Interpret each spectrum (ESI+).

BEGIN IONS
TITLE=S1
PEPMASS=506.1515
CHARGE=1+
57.9320 2
58.0249 2
69.0342 7 C4H5O+
81.0342 4 C5H5O+
83.0497 32 C5H7O+
85.0290 9 C4H5O2+
97.0289 25 C5H5O2+
99.0443 3
108.0446 5
109.0288 9 C6H5O2+
111.0441 17 C6H7O2+
121.0287 11 C7H5O2+
127.0393 33 C6H7O3+
139.0389 100 C7H7O3+
145.0493 16 C6H9O4+
149.8557 2
153.0183 4 C7H5O4+
157.0495 62 C7H9O4+
255.0861 17 C12H15O6+
265.0700 3
283.0807 19 C13H15O7+
295.6793 2
301.0914 49 C13H17O8+
319.1020 39 C13H19O9+ (C7H9NO5 lost)
425.3376 3
END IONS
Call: C20H28NO14+; most likely C20H24O14 as [M+NH4]+. No structure assigned. Confidence 0.99. Observed at 1.9 min.

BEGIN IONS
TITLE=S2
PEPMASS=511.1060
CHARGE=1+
54.9331 4
289.2067 5
292.0052 5
336.2657 13
341.0841 100 C13H18NaO9+ (C7H6O5 lost)
347.8384 5
402.0515 6
507.4599 4
511.1036 34 C20H24NaO14+ (precursor)
END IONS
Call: C20H24NaO14+; most likely C20H24O14 as [M+Na]+. No structure assigned. This ion alone may not settle the call. Confidence 0.92. Observed at 2.4 min.

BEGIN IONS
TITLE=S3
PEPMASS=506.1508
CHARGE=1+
69.0341 7 C4H5O+
76.0530 3
83.0497 20 C5H7O+
85.0289 7 C4H5O2+
93.0337 4 C6H5O+
97.0290 21 C5H5O2+
109.0286 7 C6H5O2+
111.0443 16 C6H7O2+
121.0285 11 C7H5O2+
127.0392 33 C6H7O3+
139.0389 100 C7H7O3+
145.0495 16 C6H9O4+
157.0496 60 C7H9O4+
159.7980 4
199.1946 4
248.2118 4
255.0856 15 C12H15O6+
283.0813 16 C13H15O7+
301.0917 40 C13H17O8+
319.1029 34 C13H19O9+ (C7H9NO5 lost)
336.2659 7
336.2995 4
425.4512 6
END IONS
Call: The ion is C20H28NO14+. Confidence 1.00. Observed at 2.4 min.

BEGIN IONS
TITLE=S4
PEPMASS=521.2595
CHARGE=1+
69.0343 5 C4H5O+
85.0289 4 C4H5O2+
85.0652 4
87.0446 8 C4H7O2+
93.0707 3
95.0497 9 C6H7O+
97.0289 9 C5H5O2+
99.0445 9 C5H7O2+
99.0806 2
107.0858 2
109.1014 7 C8H13+
115.0393 15 C5H7O3+
115.0753 5 C6H11O2+
123.1171 7 C9H15+
127.0393 2
127.0757 3
133.0496 15 C5H9O4+
133.1011 22 C10H13+
145.0486 2
149.1324 2
151.1116 7 C10H15O+
153.0910 20 C9H13O2+
169.1224 9 C10H17O2+
173.1329 14 C13H17+
191.1429 37 C13H19O+
209.1535 100 C13H21O2+
227.1640 25 C13H23O3+
435.7278 2
END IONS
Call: The ion is C24H41O12+. Confidence 1.00. Observed at 3.5 min.

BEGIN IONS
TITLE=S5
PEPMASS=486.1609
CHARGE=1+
81.0341 2
85.0241 1
85.0289 3
97.0289 3
99.0443 1
109.0286 2
127.0392 7 C6H7O3+
145.0497 4
153.0182 100 C7H5O4+
171.0289 26 C7H7O5+
245.0804 2
255.0478 2
263.0927 1
297.0609 24 C13H13O8+ (C8H15NO4 lost)
297.7065 1
302.1887 1
315.0709 29 C13H15O9+ (C8H13NO3 lost)
END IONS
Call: C21H28NO12+; most likely C21H24O12 as [M+NH4]+. No structure assigned. Confidence 0.99. Observed at 3.7 min.

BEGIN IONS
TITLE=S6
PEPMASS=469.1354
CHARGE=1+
57.0321 3
69.0294 3
85.0286 6 C4H5O2+
127.0389 5 C6H7O3+
137.0605 4
153.0182 100 C7H5O4+
154.0215 4
165.0549 7 C9H9O3+
171.0287 11 C7H7O5+
179.7984 3
217.0841 3
245.0811 12 C14H13O4+
263.0907 10 C14H15O5+
297.0600 13 C13H13O8+ (C8H12O4 lost)
315.0695 5
336.0843 5
336.1203 5
END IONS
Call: C21H25O12+; most likely C21H24O12 as [M+H]+. No structure assigned. Confidence 0.94. Observed at 3.7 min.

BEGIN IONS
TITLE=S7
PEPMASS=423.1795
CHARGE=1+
57.0168 3
91.0548 11 C7H7+
109.0910 5
116.0422 4
126.0533 4
149.0742 46 C5H13N2OS+
150.0754 4
180.0656 11 C9H10NO3+
201.8167 5
257.0930 5
293.1161 100 C11H21N2O5S+ (C6H10O3 lost)
303.0501 6
327.0502 9
369.0611 5
405.1680 38
END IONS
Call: C17H31N2O8S+; most likely C17H30N2O8S as [M+H]+. No structure assigned. Confidence 0.91. Observed at 3.8 min.
Chance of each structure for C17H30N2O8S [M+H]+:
CC(C)(CO)C(O)C(=O)NCCC(=O)NCCSC(=O)CC(O)CCC(=O)O: 11%
CC(O)(CC(=O)O)CC(=O)SCCNC(=O)CCNC(=O)C(O)C(C)(C)CO (in silico): 5%
something else: 84%

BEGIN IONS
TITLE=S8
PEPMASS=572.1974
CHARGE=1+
85.0290 2
97.0287 5 C5H5O2+
109.0294 3
127.0390 5 C6H7O3+
153.0181 100 C7H5O4+
171.0286 29 C7H7O5+
215.1241 3
297.0605 27 C13H13O8+
312.6655 3
315.0716 32 C13H15O9+
336.0620 7
336.0964 4
END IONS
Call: C25H34NO14+; most likely C25H30O14 as [M+NH4]+. No structure assigned. Confidence 0.98. Observed at 4.0 min.

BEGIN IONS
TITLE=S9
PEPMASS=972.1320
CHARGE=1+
127.0391 9 C6H7O3+
145.0503 1
153.0182 100 C7H5O4+
158.9959 1
185.0084 2
205.0486 2
233.0445 4
259.0235 2
260.0323 2
261.0394 20 C13H9O6+
279.0499 4
287.0190 2
297.0601 5 C13H13O8+
426.0216 4
427.0291 81 C20H11O11+
437.8302 1
445.0405 12 C20H13O12+
453.0085 63
471.0191 31 C21H11O13+
553.0614 2
576.3058 1
579.0425 2
597.0502 33 C27H17O16+
612.6893 1
615.0627 2
623.9626 1
692.5202 1
785.0801 10
END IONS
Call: The ion is C41H34NO27+. Confidence 0.94. Observed at 4.0 min.

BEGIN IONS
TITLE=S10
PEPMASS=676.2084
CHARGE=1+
85.0290 2
111.0445 2
125.0598 5 C7H9O2+
127.0389 1
139.0390 5 C7H7O3+
145.0496 1
151.0389 97 C8H7O3+
167.0338 30 C8H7O4+
169.0495 100 C8H9O4+
295.0809 3
313.0918 5 C14H17O8+
END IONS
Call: C28H38NO18+; most likely C28H34O18 as [M+NH4]+. No structure assigned. Confidence 0.96. Observed at 4.1 min.

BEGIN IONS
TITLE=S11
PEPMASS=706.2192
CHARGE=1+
140.0475 5
155.0706 8 C8H11O3+
159.1634 4
167.0338 11 C8H7O4+
181.0494 100 C9H9O4+
199.0600 73 C9H11O5+
251.1534 4
336.0490 10
343.1010 9
383.0718 5
421.5038 5
611.6749 5
END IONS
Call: C29H40NO19+; most likely C29H36O19 as [M+NH4]+. No structure assigned. Likely class: Tannins. Confidence 0.96. Observed at 4.1 min.

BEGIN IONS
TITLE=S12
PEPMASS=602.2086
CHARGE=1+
97.0288 5 C5H5O2+
107.9408 2
108.9401 2
115.0686 2
127.0393 5 C6H7O3+
145.0497 4
153.0182 100 C7H5O4+
171.0285 36 C7H7O5+
257.8466 3
258.9741 3
297.0600 32 C13H13O8+
315.0706 66 C13H15O9+
327.1308 3
327.1632 15
348.1691 5
408.1908 58
408.6915 5
421.2690 3
END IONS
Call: C26H36NO15+; most likely C26H32O15 as [M+NH4]+. No structure assigned. Confidence 0.97. Observed at 4.1 min.

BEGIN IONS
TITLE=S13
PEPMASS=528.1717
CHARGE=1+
77.0459 2
81.0339 3
85.0289 3
93.9557 2
97.0288 5 C5H5O2+
103.0141 2
109.0287 2
117.9496 2
127.0388 8 C6H7O3+
145.0491 3
153.0182 100 C7H5O4+
171.0286 30 C7H7O5+
187.1325 4
296.7697 2
297.0606 27 C13H13O8+
315.0708 24 C13H15O9+
501.1226 2
END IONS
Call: The ion is C23H30NO13+. Confidence 1.00. Observed at 4.2 min.

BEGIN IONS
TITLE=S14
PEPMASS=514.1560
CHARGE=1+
54.0331 1
85.0287 2
125.0598 6 C7H9O2+
139.0390 3
151.0389 100 C8H7O3+
167.0338 23 C8H7O4+
169.0495 72 C8H9O4+
183.1242 2
295.0819 2
313.0923 3
313.1709 2
338.9761 2
375.3701 2
390.6682 2
498.2456 2
END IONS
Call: C22H28NO13+; most likely C22H24O13 as [M+NH4]+. No structure assigned. Likely class: Tannins. Confidence 0.99. Observed at 4.3 min.
Chance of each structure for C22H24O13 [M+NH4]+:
COc1cc(C(=O)Oc2cc(OC3OC(CO)C(O)C(O)C3O)cc(O)c2CC(=O)O)ccc1O: 12%
something else: 88%

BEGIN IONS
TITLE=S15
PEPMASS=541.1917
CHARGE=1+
85.0289 2
85.0653 3
95.0857 1
97.0288 3
97.0652 31 C6H9O+
107.0854 1
109.0287 1
127.0391 5 C6H7O3+
133.1013 1
145.0495 1
149.0962 3
151.1113 1
153.0182 100 C7H5O4+
163.1479 2
167.1060 1
169.1225 2
171.0287 25 C7H7O5+
173.1321 2
191.1070 3
191.1430 6 C13H19O+
209.1171 5 C12H17O3+
209.1534 8 C13H21O2+
227.1277 6 C12H19O4+
227.1644 2
279.0495 2
297.0604 13 C13H13O8+
315.0706 37 C13H15O9+
END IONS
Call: C25H33O13+; most likely C25H32O13 as [M+H]+. No structure assigned. Confidence 0.94. Observed at 4.4 min.
Chance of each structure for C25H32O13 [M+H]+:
O=C(O)CC1CCC(=O)C1CC=CCCOC1OC(COC(=O)c2cc(O)c(O)c(O)c2)C(O)C(O)C1O: 12%
something else: 88%

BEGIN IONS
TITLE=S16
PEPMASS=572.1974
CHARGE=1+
82.8816 2
97.0288 100 C5H5O2+
115.9234 2
153.0182 15 C7H5O4+
183.0287 40 C8H7O5+
193.0499 6 C10H9O4+
205.0846 2
221.0439 9 C11H9O5+
231.0294 2
249.0391 53 C12H9O6+
267.0501 21 C12H11O7+
270.2406 2
285.0602 9 C12H13O8+
290.8638 2
336.1037 3
444.7939 2
471.3790 2
END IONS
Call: C25H34NO14+; most likely C25H30O14 as [M+NH4]+. No structure assigned. Confidence 0.98. Observed at 4.4 min.

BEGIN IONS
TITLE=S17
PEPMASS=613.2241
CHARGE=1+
82.9304 5
92.0150 4
222.0764 5 C11H12NO4+
266.0668 8 C12H12NO6+
284.0762 7 C12H14NO7+
296.0768 14 C13H14NO7+
308.3738 5
314.0869 100 C13H16NO8+
385.9196 5
406.1493 14 C20H24NO8+
451.1716 71 C21H27N2O9+ (C6H10O5 lost)
END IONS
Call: The ion is C27H37N2O14+. This ion alone may not settle the call. Confidence 0.94. Observed at 4.4 min.

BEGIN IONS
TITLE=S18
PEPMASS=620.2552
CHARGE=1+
95.0859 6 C7H11+
97.0653 6 C6H9O+
109.0286 14 C6H5O2+
109.0650 5 C7H9O+
121.0649 15 C8H9O+
127.0392 19 C6H7O3+
139.0756 9 C8H11O2+
143.0703 14 C7H11O3+
147.1163 8 C11H15+
157.0858 8 C8H13O3+
165.1275 5 C11H17O+
169.1224 4 C10H17O2+
175.1117 10 C12H15O+
187.0600 13 C8H11O5+
189.1273 9 C13H17O+
193.1223 25 C12H17O2+
199.1117 8 C14H15O+
207.1378 21 C13H19O2+
211.1327 27 C12H19O3+
217.1223 64 C14H17O2+
229.1436 11 C12H21O4+
235.1328 100 C14H19O3+
253.1433 92 C14H21O4+
271.1539 11 C14H23O5+
361.1652 6 C20H25O6+
379.1765 11 C20H27O7+
397.1851 17 C20H29O8+
415.1962 5 C20H31O9+
END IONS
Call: Best formula C27H38O15 as [M+NH4]+; not identified further. Observed at 4.7 min.

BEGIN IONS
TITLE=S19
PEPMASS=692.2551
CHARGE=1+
81.0339 1
97.0288 3
109.0288 2
127.0392 4 C6H7O3+
137.0600 7 C8H9O2+
145.0496 2
151.0751 12 C9H11O2+
153.0182 100 C7H5O4+
163.0752 7 C10H11O2+
171.0286 27 C7H7O5+
177.0906 10 C11H13O2+
189.0907 5 C12H13O2+
207.1020 2
219.1014 2
221.1170 4
279.0511 1
285.0602 5 C12H13O8+
285.1125 3
287.1275 17 C17H19O4+
297.0603 22 C13H13O8+
299.1284 2
311.1302 1
311.7237 1
313.1430 11 C19H21O4+
315.0704 29 C13H15O9+
331.1535 34 C19H23O5+
343.1548 6 C20H23O5+
421.1640 4 C25H25O6+
END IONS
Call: C33H42NO15+; most likely C33H38O15 as [M+NH4]+. No structure assigned. Confidence 0.99. Observed at 4.7 min.

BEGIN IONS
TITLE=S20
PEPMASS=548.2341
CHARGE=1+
57.0344 1
61.0292 3
69.0342 4 C4H5O+
71.0497 1
73.0289 1
79.0549 2
81.0341 1
85.0289 87 C4H5O2+
85.0653 31 C5H9O+
91.0395 8 C3H7O3+
97.0289 22 C5H5O2+
99.0446 4
105.0337 12 C7H5O+
109.0289 6 C6H5O2+
123.0442 93 C7H7O2+
127.0391 44 C6H7O3+
145.0495 100 C6H9O4+
163.0600 29 C6H11O5+
165.0903 1
180.0865 1
189.0907 11 C12H13O2+
211.0957 1
229.1068 6 C11H17O5+
270.8097 1
285.0966 5 C13H17O7+
292.0390 1
313.8746 1
END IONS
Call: C24H38NO13+; most likely C24H34O13 as [M+NH4]+. No structure assigned. Confidence 0.99. Observed at 4.8 min.

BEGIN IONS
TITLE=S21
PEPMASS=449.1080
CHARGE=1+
81.0700 3
83.0502 3
85.0293 6 C4H5O2+
95.0863 4 C7H11+
101.9303 3
109.1011 4 C8H13+
119.0856 6 C9H11+
121.1015 5 C9H13+
124.9339 3
124.9434 3
135.1169 5 C10H15+
159.1157 5
173.1326 8 C13H17+
183.1182 4
185.1320 5 C14H17+
187.1485 7
189.1639 5
199.1479 6
201.1640 8
203.1442 4
211.1478 4
217.1601 4
225.1633 4
287.0548 100 C15H11O6+ (C6H10O5 lost)
287.1273 4
385.2869 4
403.2989 29
431.2925 7
END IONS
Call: The ion is C21H21O11+. Confidence 1.00. Observed at 4.8 min.

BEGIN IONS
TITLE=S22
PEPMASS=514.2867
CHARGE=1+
57.0344 1
69.0342 1
71.0862 24 C5H11+
81.0344 1
84.9073 1
85.0289 37 C4H5O2+
91.0396 4
97.0288 8 C5H5O2+
99.0808 91 C6H11O+
109.0287 3
117.0915 2
121.9653 1
127.0391 16 C6H7O3+
129.1277 14 C8H17O+
145.0495 32 C6H9O4+
155.1429 3
158.8315 2
163.0602 10 C6H11O5+
173.1536 100 C10H21O2+
195.0666 1
355.2889 1
END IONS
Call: C22H44NO12+; most likely C22H40O12 as [M+NH4]+. No structure assigned. Confidence 0.99. Observed at 4.9 min.

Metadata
Organism: Fuchsia procumbens
Instrument: Orbitrap Fusion
Setting: botanical garden, adult live plants
Material: leaf
Title: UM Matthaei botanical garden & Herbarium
